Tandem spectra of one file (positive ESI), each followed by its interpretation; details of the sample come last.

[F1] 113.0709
peak 54.0342 23 (C3H4N+ (loss of C2H5NO)) / peak 60.0446 5 (C2H6NO+ (loss of C3H3N)) / peak 69.0336 21 (C4H5O+ (loss of CH4N2)) / peak 70.0288 11 (C3H4NO+ (loss of C2H5N)) / peak 70.0652 11 (C4H8N+ (loss of HNCO)) / peak 81.0448 19 (C4H5N2+ (loss of CH4O)) / peak 83.0604 100 (C4H7N2+ (loss of CH2O)) / peak 96.0080 6 / peak 96.0808 11 / peak 113.0710 26 (C5H9N2O+ (precursor))
-> Composition C5H9N2O+; not identified further. Confidence 1.00. tR 308 s.

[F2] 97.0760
peak 54.0342 1 (C3H4N+ (loss of C2H5N)) / peak 56.0498 21 (C3H6N+ (loss of C2H3N)) / peak 57.0576 2 / peak 68.0496 2 (C4H6N+ (loss of CH3N)) / peak 69.0448 1 (C3H5N2+ (loss of C2H4)) / peak 70.0652 13 (C4H8N+ (loss of HCN)) / peak 80.0495 6 (C5H6N+ (loss of NH3)) / peak 82.0525 3 / peak 97.0760 100 (C5H9N2+ (precursor))
-> Composition C5H9N2+; not identified further. Confidence 1.00. tR 315 s.

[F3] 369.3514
peak 69.0700 21 (C5H9+) / peak 81.0699 46 (C6H9+) / peak 95.0855 47 (C7H11+) / peak 105.0699 25 (C8H9+) / peak 107.0855 22 (C8H11+) / peak 109.1012 39 (C8H13+) / peak 135.1169 28 (C10H15+) / peak 147.1168 50 (C11H15+) / peak 161.1324 36 (C12H17+) / peak 369.3513 100 (C27H45+ (precursor))
-> Composition C27H45+; not identified further. Likely class: Steroids and steroid derivatives. Confidence 1.00. tR 304 s.

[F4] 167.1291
peak 56.0498 6 (C3H6N+ (loss of C5H9N3)) / peak 59.0607 6 (C2H7N2+ (loss of C6H8N2)) / peak 70.0652 6 (C4H8N+ (loss of C4H7N3)) / peak 109.0760 15 (C6H9N2+ (loss of C2H6N2)) / peak 111.0918 6 (C6H11N2+ (loss of C2H4N2)) / peak 124.0870 9 (C6H10N3+ (loss of C2H5N)) / peak 125.0822 100 (C5H9N4+ (loss of C3H6)) / peak 126.1025 7 (C6H12N3+ (loss of C2H3N)) / peak 150.1026 17 (C8H12N3+ (loss of NH3)) / peak 167.1292 25 (C8H15N4+ (precursor))
-> Composition C8H15N4+; not identified further. Confidence 1.00. tR 313 s.

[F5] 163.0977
peak 54.0342 67 (C3H4N+ (loss of C5H7N3)) / peak 81.0448 48 (C4H5N2+ (loss of C4H6N2)) / peak 82.0526 38 / peak 95.0604 18 (C5H7N2+ (loss of C3H4N2)) / peak 121.0760 7 (C7H9N2+ (loss of CH2N2)) / peak 122.0713 86 (C6H8N3+ (loss of C2H3N)) / peak 123.0791 29 (C6H9N3+•) / peak 136.0870 28 (C7H10N3+ (loss of HCN)) / peak 140.0820 12 / peak 163.0978 100 (C8H11N4+ (precursor))
-> Composition C8H11N4+; not identified further. Confidence 1.00. tR 312 s.

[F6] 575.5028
peak 57.0702 52 (C4H9+) / peak 67.0544 70 (C5H7+) / peak 69.0700 25 (C5H9+) / peak 71.0857 24 (C5H11+) / peak 79.0543 23 (C6H7+) / peak 81.0699 75 (C6H9+) / peak 83.0855 22 (C6H11+) / peak 95.0855 64 (C7H11+) / peak 109.1012 28 (C8H13+) / peak 575.5032 100 (C37H67O4+ (precursor))
-> Composition C37H67O4+; not identified further. Likely class: Glycerolipids. Confidence 1.00. tR 316 s.

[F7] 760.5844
peak 60.0811 6 (C3H10N+) / peak 71.0730 3 / peak 86.0964 28 (C5H12N+) / peak 98.9842 4 / peak 124.9999 21 (C2H6O4P+) / peak 184.0734 100 (C5H15NO4P+) / peak 185.0770 3
-> [M+H]+ of PC 34:1, C42H82NO8P (rule-based lipid annotation). tR 303 s.

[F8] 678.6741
peak 67.0543 5 (C5H7+) / peak 79.0543 6 (C6H7+) / peak 81.0699 5 (C6H9+) / peak 82.0651 25 (C5H8N+) / peak 96.0808 7 (C6H10N+) / peak 264.2688 29 (C18H34N+) / peak 280.3011 8 / peak 292.2998 100 (C20H38N+) / peak 310.3104 9 (C20H40NO+) / peak 660.6626 8
-> C44H88NO3+; most likely C44H87NO3 as [M+H]+. No structure assigned. Likely class: Sphingolipids. Confidence 0.95. tR 303 s.

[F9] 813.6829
peak 60.0811 6 (C3H10N+) / peak 86.0964 30 (C5H12N+) / peak 98.9842 4 (H4O4P+) / peak 124.9999 23 (C2H6O4P+) / peak 184.0734 100 (C5H15NO4P+)
-> Lipid: SM 42:2;O2 (C47H93N2O6P, [M+H]+). tR 308 s.

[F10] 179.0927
peak 56.0134 25 (C2H2NO+ (loss of C6H9N3)) / peak 68.0496 14 (C4H6N+ (loss of C4H5N3O)) / peak 95.0604 32 (C5H7N2+ (loss of C3H4N2O)) / peak 97.0397 12 (C4H5N2O+ (loss of C4H6N2)) / peak 97.0762 9 (C5H9N2+ (loss of C3H2N2O)) / peak 110.0714 11 (C5H8N3+ (loss of C3H3NO)) / peak 136.0871 12 (C7H10N3+ (loss of HNCO)) / peak 137.0822 100 (C6H9N4+ (loss of C2H2O)) / peak 138.1026 10 / peak 179.0927 33 (C8H11N4O+ (precursor))
-> Composition C8H11N4O+; not identified further. Confidence 0.98. tR 308 s.

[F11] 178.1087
peak 68.0496 23 (C4H6N+ (loss of C4H6N4)) / peak 88.0216 24 / peak 95.0604 44 (C5H7N2+ (loss of C3H5N3)) / peak 96.0557 23 (C4H6N3+ (loss of C4H6N2)) / peak 110.0714 66 (C5H8N3+ (loss of C3H4N2)) / peak 119.0492 26 / peak 136.0870 100 (C7H10N3+ (loss of CH2N2)) / peak 137.0822 88 (C6H9N4+ (loss of C2H3N)) / peak 161.0819 28 (C8H9N4+ (loss of NH3)) / peak 178.1091 93 (C8H12N5+ (precursor))
-> Composition C8H12N5+; not identified further. Confidence 1.00. tR 310 s.

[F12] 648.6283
peak 56.0499 7 (C3H6N+) / peak 67.0545 6 (C5H7+) / peak 79.0543 5 (C6H7+) / peak 81.0699 6 (C6H9+) / peak 82.0652 25 (C5H8N+) / peak 252.2681 7 (C17H34N+) / peak 262.2531 35 (C18H32N+) / peak 264.2688 100 (C18H34N+) / peak 282.2798 7 (C18H36NO+) / peak 630.6174 9 (C42H80NO2+ (loss of H2O))
-> Lipid: Cer 42:2;O2 (C42H81NO3, [M+H]+). tR 312 s.

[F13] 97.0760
peak 54.0341 1 (C3H4N+ (loss of C2H5N)) / peak 56.0498 20 (C3H6N+ (loss of C2H3N)) / peak 57.0576 2 / peak 68.0496 2 (C4H6N+ (loss of CH3N)) / peak 69.0448 1 / peak 70.0652 13 (C4H8N+ (loss of HCN)) / peak 80.0495 6 (C5H6N+ (loss of NH3)) / peak 82.0526 3 / peak 97.0760 100 (C5H9N2+ (precursor))
-> Composition C5H9N2+; not identified further. Confidence 1.00. tR 304 s.

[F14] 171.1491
peak 55.0546 17 (C4H7+ (loss of C5H12N2O)) / peak 72.0444 91 (C3H6NO+ (loss of C6H13N)) / peak 83.0855 23 (C6H11+ (loss of C3H8N2O)) / peak 84.0444 10 (C4H6NO+ (loss of C5H13N)) / peak 89.0709 84 (C3H9N2O+ (loss of C6H10)) / peak 94.0605 5 / peak 100.1121 5 (C6H14N+ (loss of C3H5NO)) / peak 113.1073 9 (C6H13N2+ (loss of C3H6O)) / peak 130.0500 6 / peak 171.1491 100 (C9H19N2O+ (precursor))
-> C9H19N2O+; most likely C9H18N2O as [M+H]+. No structure assigned. Confidence 0.89. tR 304 s.
Structure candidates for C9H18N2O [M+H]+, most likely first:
- 0.28 3-Cyclohexyl-1,1-dimethylurea, CN(C)C(=O)NC1CCCCC1
- 0.72 something else

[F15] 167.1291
peak 56.0498 5 (C3H6N+ (loss of C5H9N3)) / peak 59.0606 5 (C2H7N2+ (loss of C6H8N2)) / peak 70.0653 4 / peak 83.0603 4 / peak 109.0760 10 (C6H9N2+ (loss of C2H6N2)) / peak 124.0869 6 (C6H10N3+ (loss of C2H5N)) / peak 125.0822 100 (C5H9N4+ (loss of C3H6)) / peak 126.1026 5 (C6H12N3+ (loss of C2H3N)) / peak 150.1024 12 (C8H12N3+ (loss of NH3)) / peak 167.1292 16 (C8H15N4+ (precursor))
-> Composition C8H15N4+; not identified further. Confidence 1.00. tR 302 s.

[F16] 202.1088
peak 93.0448 14 (C5H5N2+ (loss of C5H7N3)) / peak 120.0557 27 (C6H6N3+ (loss of C4H6N2)) / peak 121.0635 10 (C6H7N3+•) / peak 134.0714 16 (C7H8N3+ (loss of C3H4N2)) / peak 161.0822 100 (C8H9N4+ (loss of C2H3N)) / peak 162.0903 15 (C8H10N4+•) / peak 175.0975 11 (C9H11N4+ (loss of HCN)) / peak 179.0067 12 / peak 179.0926 14 / peak 202.1090 68 (C10H12N5+ (precursor))
-> Composition C10H12N5+; not identified further. Confidence 0.99. tR 307 s.

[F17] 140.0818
peak 56.0498 8 (C3H6N+ (loss of C3H4N2O)) / peak 57.0450 10 (C2H5N2+ (loss of C4H5NO)) / peak 58.0290 20 (C2H4NO+ (loss of C4H6N2)) / peak 71.0606 7 (C3H7N2+ (loss of C3H3NO)) / peak 74.0964 10 / peak 97.0762 6 (C5H9N2+ (loss of HNCO)) / peak 98.0713 100 (C4H8N3+ (loss of C2H2O)) / peak 99.0553 21 (C4H7N2O+ (loss of C2H3N)) / peak 122.0713 58 (C6H8N3+ (loss of H2O)) / peak 140.0820 56 (C6H10N3O+ (precursor))
-> Composition C6H10N3O+; not identified further. Confidence 0.99. tR 304 s.

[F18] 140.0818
peak 56.0498 8 (C3H6N+ (loss of C3H4N2O)) / peak 57.0450 8 (C2H5N2+ (loss of C4H5NO)) / peak 58.0290 18 (C2H4NO+ (loss of C4H6N2)) / peak 71.0605 7 (C3H7N2+ (loss of C3H3NO)) / peak 74.0965 11 / peak 98.0713 100 (C4H8N3+ (loss of C2H2O)) / peak 99.0553 23 (C4H7N2O+ (loss of C2H3N)) / peak 122.0713 55 (C6H8N3+ (loss of H2O)) / peak 123.0915 7 / peak 140.0817 60 (C6H10N3O+ (precursor))
-> C6H10N3O+; most likely C6H9N3O as [M+H]+. No structure assigned. Confidence 0.85. tR 314 s.

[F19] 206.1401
peak 56.0498 33 (C3H6N+ (loss of C7H10N4)) / peak 110.0714 32 (C5H8N3+ (loss of C5H8N2)) / peak 116.0531 37 / peak 122.0713 45 (C6H8N3+ (loss of C4H8N2)) / peak 124.0870 33 (C6H10N3+ (loss of C4H6N2)) / peak 148.0869 42 (C8H10N3+ (loss of C2H6N2)) / peak 164.0931 55 (C7H10N5+ (loss of C3H6)) / peak 165.1137 39 (C8H13N4+ (loss of C2H3N)) / peak 189.1139 33 (C10H13N4+ (loss of NH3)) / peak 206.1405 100 (C10H16N5+ (precursor))
-> Best ion formula, uncertain: C10H16N5+. Confidence 0.80. tR 308 s.

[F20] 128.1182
peak 56.0498 3 (C3H6N+ (loss of C3H8N2)) / peak 57.0451 10 / peak 58.0654 4 (C3H8N+ (loss of C3H6N2)) / peak 59.0606 6 / peak 70.0652 49 (C4H8N+ (loss of C2H6N2)) / peak 82.0651 6 (C5H8N+ (loss of CH6N2)) / peak 84.0807 3 (C5H10N+ (loss of CH4N2)) / peak 85.0760 10 / peak 111.0917 100 (C6H11N2+ (loss of NH3)) / peak 128.1181 23 (C6H14N3+ (precursor))
-> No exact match. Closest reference: 1-Methylhistamine, Cn1cnc(CCN)c1 ([M+H]+ 126.1026), shifted by +2.0157 (+H2). (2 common, 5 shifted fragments) Likely C6H13N3, observed as [M+H]+. Treat the relationship as a lead only. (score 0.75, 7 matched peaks). tR 311 s.

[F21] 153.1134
peak 70.0652 35 (C4H8N+ (loss of C3H5N3)) / peak 83.0491 26 / peak 85.0760 22 (C4H9N2+ (loss of C3H4N2)) / peak 95.0603 26 (C5H7N2+ (loss of C2H6N2)) / peak 110.0713 45 (C5H8N3+ (loss of C2H5N)) / peak 111.0795 24 / peak 111.0916 34 (C6H11N2+ (loss of CH2N2)) / peak 112.0869 100 (C5H10N3+ (loss of C2H3N)) / peak 136.0869 35 (C7H10N3+ (loss of NH3)) / peak 153.1133 93 (C7H13N4+ (precursor))
-> Composition C7H13N4+; not identified further. Confidence 0.99. tR 306 s.

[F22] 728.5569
peak 55.0546 40 (C4H7+) / peak 67.0544 34 (C5H7+) / peak 69.0700 51 (C5H9+) / peak 81.0699 37 (C6H9+) / peak 83.0855 27 (C6H11+) / peak 95.0856 33 (C7H11+) / peak 97.1013 26 (C7H13+) / peak 339.2891 100 (C21H39O3+) / peak 390.2775 28 / peak 587.5389 59 (C39H71O3+ (loss of C2H8NO4P))
-> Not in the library, but it fragments like PE 36:2 offset by -15.9949 = -O. 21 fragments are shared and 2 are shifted. Ion C41H79NO7P+, neutral C41H78NO7P. The scaffold is a hypothesis. tR 318 s.

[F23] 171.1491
peak 55.0546 16 (C4H7+ (loss of C5H12N2O)) / peak 72.0445 84 (C3H6NO+ (loss of C6H13N)) / peak 83.0855 20 (C6H11+ (loss of C3H8N2O)) / peak 84.0445 8 (C4H6NO+ (loss of C5H13N)) / peak 89.0709 80 (C3H9N2O+ (loss of C6H10)) / peak 93.0576 4 / peak 113.1073 10 (C6H13N2+ (loss of C3H6O)) / peak 130.0499 7 / peak 154.1341 6 / peak 171.1491 100 (C9H19N2O+ (precursor))
-> C9H19N2O+; most likely C9H18N2O as [M+H]+. No structure assigned. Confidence 0.89. tR 315 s.
Structure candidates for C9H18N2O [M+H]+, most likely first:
- 0.27 3-Cyclohexyl-1,1-dimethylurea, CN(C)C(=O)NC1CCCCC1
- 0.73 something else

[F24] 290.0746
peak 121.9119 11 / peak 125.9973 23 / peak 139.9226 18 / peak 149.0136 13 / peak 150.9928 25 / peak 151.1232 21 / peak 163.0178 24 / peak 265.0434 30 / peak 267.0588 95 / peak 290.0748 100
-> Unknown. tR 309 s.

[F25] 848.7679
peak 67.0544 38 (C5H7+) / peak 69.0701 17 (C5H9+) / peak 71.0856 20 (C5H11+) / peak 81.0699 39 (C6H9+) / peak 95.0855 41 (C7H11+) / peak 109.1013 14 (C8H13+) / peak 549.4902 18 / peak 551.5033 39 (C35H67O4+) / peak 575.5035 100 (C37H67O4+) / peak 577.5180 14 (C37H69O4+)
-> triacylglycerol; TG 50:2; C53H98O6; [M+NH4]+. tR 316 s.

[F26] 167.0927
peak 56.0498 6 (C3H6N+ (loss of C4H5N3O)) / peak 59.0607 6 (C2H7N2+ (loss of C5H4N2O)) / peak 83.0604 5 (C4H7N2+ (loss of C3H4N2O)) / peak 109.0760 15 (C6H9N2+ (loss of CH2N2O)) / peak 111.0917 6 (C6H11N2+ (loss of CN2O)) / peak 124.0870 8 (C6H10N3+ (loss of HNCO)) / peak 125.0822 100 (C5H9N4+ (loss of C2H2O)) / peak 126.1027 7 / peak 150.1026 18 / peak 167.0925 12 (C7H11N4O+ (precursor))
-> Composition C7H11N4O+; not identified further. Likely class: Organonitrogen compounds. Confidence 0.92. tR 303 s.

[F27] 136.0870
peak 54.0341 4 (C3H4N+ (loss of C4H6N2)) / peak 68.0496 13 (C4H6N+ (loss of C3H4N2)) / peak 95.0604 25 (C5H7N2+ (loss of C2H3N)) / peak 96.0682 22 / peak 108.0557 3 (C5H6N3+ (loss of C2H4)) / peak 109.0106 4 / peak 109.0761 32 (C6H9N2+ (loss of HCN)) / peak 119.0354 4 / peak 119.0603 6 (C7H7N2+ (loss of NH3)) / peak 136.0869 100 (C7H10N3+ (precursor))
-> Composition C7H10N3+; not identified further. Confidence 1.00. tR 315 s.

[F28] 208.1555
peak 56.0498 37 (C3H6N+ (loss of C7H12N4)) / peak 83.0603 42 (C4H7N2+ (loss of C6H11N3)) / peak 110.0714 36 (C5H8N3+ (loss of C5H10N2)) / peak 112.0870 49 (C5H10N3+ (loss of C5H8N2)) / peak 114.0663 41 / peak 124.0870 48 (C6H10N3+ (loss of C4H8N2)) / peak 125.0824 38 (C5H9N4+ (loss of C5H9N)) / peak 150.1028 42 (C8H12N3+ (loss of C2H6N2)) / peak 166.1088 68 (C7H12N5+ (loss of C3H6)) / peak 208.1556 100 (C10H18N5+ (precursor))
-> Composition C10H18N5+; not identified further. Confidence 0.93. tR 305 s.

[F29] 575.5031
peak 55.0545 18 (C4H7+) / peak 57.0702 30 (C4H9+) / peak 67.0544 65 (C5H7+) / peak 69.0700 23 (C5H9+) / peak 71.0855 20 (C5H11+) / peak 81.0699 64 (C6H9+) / peak 83.0856 18 (C6H11+) / peak 95.0856 60 (C7H11+) / peak 109.1013 29 (C8H13+) / peak 575.5040 100 (C37H67O4+ (precursor))
-> Composition C37H67O4+; not identified further. Likely class: Glycerolipids. Confidence 1.00. tR 302 s.

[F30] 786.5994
peak 60.0810 6 (C3H10N+) / peak 71.0730 4 / peak 86.0964 31 (C5H12N+) / peak 98.9841 3 / peak 124.9998 21 (C2H6O4P+) / peak 184.0734 100 (C5H15NO4P+)
-> Level 3: PC 36:2 | C44H84NO8P | [M+H]+. tR 312 s.

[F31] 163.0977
peak 54.0342 64 (C3H4N+ (loss of C5H7N3)) / peak 81.0448 49 (C4H5N2+ (loss of C4H6N2)) / peak 82.0526 34 / peak 95.0604 19 (C5H7N2+ (loss of C3H4N2)) / peak 121.0760 7 (C7H9N2+ (loss of CH2N2)) / peak 122.0713 79 (C6H8N3+ (loss of C2H3N)) / peak 123.0791 29 (C6H9N3+•) / peak 136.0870 27 (C7H10N3+ (loss of HCN)) / peak 140.0819 12 / peak 163.0977 100 (C8H11N4+ (precursor))
-> Composition C8H11N4+; not identified further. Confidence 1.00. tR 302 s.

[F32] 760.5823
peak 60.0811 6 (C3H10N+) / peak 71.0731 4 / peak 86.0965 30 (C5H12N+) / peak 98.9842 4 / peak 124.9999 21 (C2H6O4P+) / peak 184.0735 100 (C5H15NO4P+)
-> phosphatidylcholine; PC 34:1; C42H82NO8P; [M+H]+. tR 314 s.

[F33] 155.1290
peak 67.0544 13 (C5H7+ (loss of C2H8N4)) / peak 70.0652 18 (C4H8N+ (loss of C3H7N3)) / peak 72.0808 34 (C4H10N+ (loss of C3H5N3)) / peak 97.0761 24 (C5H9N2+ (loss of C2H6N2)) / peak 98.0713 19 (C4H8N3+ (loss of C3H7N)) / peak 109.0761 12 (C6H9N2+ (loss of CH6N2)) / peak 112.0871 23 (C5H10N3+ (loss of C2H5N)) / peak 114.1026 74 (C5H12N3+ (loss of C2H3N)) / peak 138.1025 24 (C7H12N3+ (loss of NH3)) / peak 155.1290 100 (C7H15N4+ (precursor))
-> Composition C7H15N4+; not identified further. Confidence 1.00. tR 304 s.

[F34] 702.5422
peak 55.0546 27 (C4H7+) / peak 57.0338 27 / peak 57.0702 57 (C4H9+) / peak 67.0544 26 (C5H7+) / peak 69.0700 31 (C5H9+) / peak 71.0856 40 (C5H11+) / peak 81.0700 26 (C6H9+) / peak 339.2891 100 (C21H39O3+) / peak 364.2609 29 / peak 561.5237 79 (C37H69O3+ (loss of C2H8NO4P))
-> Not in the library, but it fragments like PE 34:1 offset by -15.9949 = -O. 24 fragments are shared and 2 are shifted. Formula C39H76NO7P, [M+H]+. Treat the relationship as a lead only. tR 312 s.

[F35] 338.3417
peak 55.0545 30 (C4H7+) / peak 57.0701 25 (C4H9+) / peak 69.0700 43 (C5H9+) / peak 81.0698 27 (C6H9+) / peak 83.0856 40 (C6H11+) / peak 95.0856 24 (C7H11+) / peak 97.1011 26 (C7H13+) / peak 111.1165 18 (C8H15+) / peak 321.3157 27 (C22H41O+ (loss of NH3)) / peak 338.3414 100 (C22H44NO+ (precursor))
-> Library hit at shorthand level: FA 22:1 amide | C22H43NO | [M+H]+. (fatty acid amide). tR 316 s.

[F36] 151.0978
peak 68.0496 16 (C4H6N+ (loss of C3H5N3)) / peak 69.0449 18 (C3H5N2+ (loss of C4H6N2)) / peak 82.0652 7 (C5H8N+ (loss of C2H3N3)) / peak 83.0604 14 (C4H7N2+ (loss of C3H4N2)) / peak 109.0761 14 (C6H9N2+ (loss of CH2N2)) / peak 110.0714 65 (C5H8N3+ (loss of C2H3N)) / peak 111.0792 94 / peak 124.0870 20 (C6H10N3+ (loss of HCN)) / peak 134.0713 16 (C7H8N3+ (loss of NH3)) / peak 151.0977 100 (C7H11N4+ (precursor))
-> Composition C7H11N4+; not identified further. Confidence 0.99. tR 311 s.

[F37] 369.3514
peak 69.0701 18 (C5H9+) / peak 81.0699 44 (C6H9+) / peak 93.0699 18 (C7H9+) / peak 95.0856 39 (C7H11+) / peak 105.0700 21 (C8H9+) / peak 109.1013 34 (C8H13+) / peak 135.1169 27 (C10H15+) / peak 147.1168 42 (C11H15+) / peak 161.1325 36 (C12H17+) / peak 369.3514 100 (C27H45+ (precursor))
-> Composition C27H45+; not identified further. Likely class: Steroids and steroid derivatives. Confidence 1.00. tR 316 s.

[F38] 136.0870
peak 54.0342 4 (C3H4N+ (loss of C4H6N2)) / peak 68.0496 12 (C4H6N+ (loss of C3H4N2)) / peak 95.0603 23 (C5H7N2+ (loss of C2H3N)) / peak 96.0682 21 / peak 108.0557 3 (C5H6N3+ (loss of C2H4)) / peak 109.0107 3 / peak 109.0760 32 (C6H9N2+ (loss of HCN)) / peak 119.0352 3 / peak 119.0603 5 (C7H7N2+ (loss of NH3)) / peak 136.0869 100 (C7H10N3+ (precursor))
-> Composition C7H10N3+; not identified further. Confidence 1.00. tR 304 s.

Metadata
Organism: Mus musculus
Instrument: Q Exactive
Preparation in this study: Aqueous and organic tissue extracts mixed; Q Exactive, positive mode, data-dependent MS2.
Material: oesophagus tissue
Extract: aqueous and organic extracts mixed
Method: Q Exactive, positive mode, ddMS2
Title: Mice GIMap Oesophagus Positive
Repository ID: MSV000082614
